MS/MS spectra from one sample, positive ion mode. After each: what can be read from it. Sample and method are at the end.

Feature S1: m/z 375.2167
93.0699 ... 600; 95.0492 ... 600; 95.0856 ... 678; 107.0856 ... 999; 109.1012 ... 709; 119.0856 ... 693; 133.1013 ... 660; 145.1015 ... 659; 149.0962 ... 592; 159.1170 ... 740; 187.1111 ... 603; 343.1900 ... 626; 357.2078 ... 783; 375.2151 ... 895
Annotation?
Ion formula C22H31O5+; adduct and structure open. Observed at 9.6 min.
Peak formulas, by exact mass: 93.0699 C7H9+ | 95.0492 C6H7O+ | 95.0856 C7H11+ | 107.0856 C8H11+ | 109.1012 C8H13+ | 119.0856 C9H11+ | 149.0962 C10H13O+ | 159.1170 C12H15+ | 187.1111 C13H15O+ | 343.1900 C21H27O4+ | 375.2151 C22H31O5+ precursor

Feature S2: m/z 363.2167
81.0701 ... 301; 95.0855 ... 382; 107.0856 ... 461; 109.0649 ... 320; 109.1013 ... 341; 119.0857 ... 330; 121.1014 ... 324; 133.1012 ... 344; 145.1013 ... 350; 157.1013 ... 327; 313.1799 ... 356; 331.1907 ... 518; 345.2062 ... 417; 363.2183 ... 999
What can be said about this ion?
Ion formula C21H31O5+; adduct and structure open. Observed at 9.7 min.
Peak formulas, by exact mass: 81.0701 C6H9+ | 95.0855 C7H11+ | 107.0856 C8H11+ | 109.0649 C7H9O+ | 109.1013 C8H13+ | 119.0857 C9H11+ | 121.1014 C9H13+ | 157.1013 C12H13+ | 313.1799 C20H25O3+ | 331.1907 C20H27O4+ | 345.2062 C21H29O4+ | 363.2183 C21H31O5+ precursor

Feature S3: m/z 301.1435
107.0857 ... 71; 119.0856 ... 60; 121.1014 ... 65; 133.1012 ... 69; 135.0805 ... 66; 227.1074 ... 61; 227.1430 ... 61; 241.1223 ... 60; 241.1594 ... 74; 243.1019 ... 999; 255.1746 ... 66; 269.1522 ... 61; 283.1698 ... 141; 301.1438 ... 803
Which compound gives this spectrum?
Ion formula C18H21O4+; adduct and structure open. Observed at 9.7 min.
Peak formulas, by exact mass: 107.0857 C8H11+ | 119.0856 C9H11+ | 121.1014 C9H13+ | 135.0805 C9H11O+ | 227.1074 C15H15O2+ | 227.1430 C16H19O+ | 241.1223 C16H17O2+ | 243.1019 C15H15O3+ | 301.1438 C18H21O4+ precursor

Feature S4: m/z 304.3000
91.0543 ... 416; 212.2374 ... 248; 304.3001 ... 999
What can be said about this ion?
Ion formula C21H38N+; adduct and structure open. Observed at 9.7 min.
Peak formulas, by exact mass: 91.0543 C7H7+ | 212.2374 C14H30N+ | 304.3001 C21H38N+ precursor

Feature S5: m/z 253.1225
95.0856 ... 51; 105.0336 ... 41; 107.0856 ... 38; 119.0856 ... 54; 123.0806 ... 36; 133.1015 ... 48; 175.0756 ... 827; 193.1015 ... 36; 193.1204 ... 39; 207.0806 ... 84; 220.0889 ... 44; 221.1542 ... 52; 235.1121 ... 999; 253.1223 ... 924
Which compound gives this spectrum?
C17H17O2+; most likely C17H16O2 as [M+H]+. No structure assigned. Observed at 9.7 min.
Peak formulas, by exact mass: 95.0856 C7H11+ | 105.0336 C7H5O+ | 119.0856 C9H11+ | 175.0756 C11H11O2+ | 207.0806 C15H11O+ | 235.1121 C17H15O+ | 253.1223 C17H17O2+ precursor

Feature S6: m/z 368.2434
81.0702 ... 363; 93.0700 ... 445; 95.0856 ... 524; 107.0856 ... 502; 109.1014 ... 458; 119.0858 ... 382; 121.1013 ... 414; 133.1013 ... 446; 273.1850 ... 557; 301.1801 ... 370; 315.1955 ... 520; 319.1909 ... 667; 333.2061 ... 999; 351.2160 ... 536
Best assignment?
C20H34NO5+; most likely C20H30O5 as [M+NH4]+. No structure assigned. Observed at 9.8 min.
Peak formulas, by exact mass: 81.0702 C6H9+ | 93.0700 C7H9+ | 95.0856 C7H11+ | 107.0856 C8H11+ | 109.1014 C8H13+ | 119.0858 C9H11+ | 121.1013 C9H13+ | 273.1850 C18H25O2+ | 301.1801 C19H25O3+ | 315.1955 C20H27O3+ | 319.1909 C19H27O4+ | 333.2061 C20H29O4+ | 351.2160 C20H31O5+

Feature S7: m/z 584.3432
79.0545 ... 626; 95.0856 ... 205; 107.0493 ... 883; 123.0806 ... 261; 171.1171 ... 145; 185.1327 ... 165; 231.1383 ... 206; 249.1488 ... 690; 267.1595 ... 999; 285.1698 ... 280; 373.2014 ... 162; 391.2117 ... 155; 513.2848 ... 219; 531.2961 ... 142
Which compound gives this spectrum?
C30H50NO10+; most likely C30H46O10 as [M+NH4]+. No structure assigned. Observed at 9.8 min.
Peak formulas, by exact mass: 79.0545 C6H7+ | 95.0856 C7H11+ | 107.0493 C7H7O+ | 123.0806 C8H11O+ | 171.1171 C13H15+ | 185.1327 C14H17+ | 231.1383 C15H19O2+ | 249.1488 C15H21O3+ | 267.1595 C15H23O4+ | 285.1698 C15H25O5+ | 391.2117 C22H31O6+ | 513.2848 C30H41O7+ | 531.2961 C30H43O8+

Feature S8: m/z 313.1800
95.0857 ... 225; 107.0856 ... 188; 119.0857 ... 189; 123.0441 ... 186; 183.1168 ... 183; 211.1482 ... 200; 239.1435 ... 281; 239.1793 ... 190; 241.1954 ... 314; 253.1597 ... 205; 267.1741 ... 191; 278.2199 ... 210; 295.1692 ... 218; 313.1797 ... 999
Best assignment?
Ion formula C20H25O3+; adduct and structure open. Observed at 9.8 min.
Peak formulas, by exact mass: 95.0857 C7H11+ | 107.0856 C8H11+ | 119.0857 C9H11+ | 123.0441 C7H7O2+ | 183.1168 C14H15+ | 211.1482 C16H19+ | 239.1435 C17H19O+ | 239.1793 C18H23+ | 241.1954 C18H25+ | 253.1597 C18H21O+ | 267.1741 C19H23O+ | 295.1692 C20H23O2+ | 313.1797 C20H25O3+ precursor

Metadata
Source given for the study: Ocean Environmental Samples
Instrument: Q Exactive
Sample: method: Q Exactive
Project: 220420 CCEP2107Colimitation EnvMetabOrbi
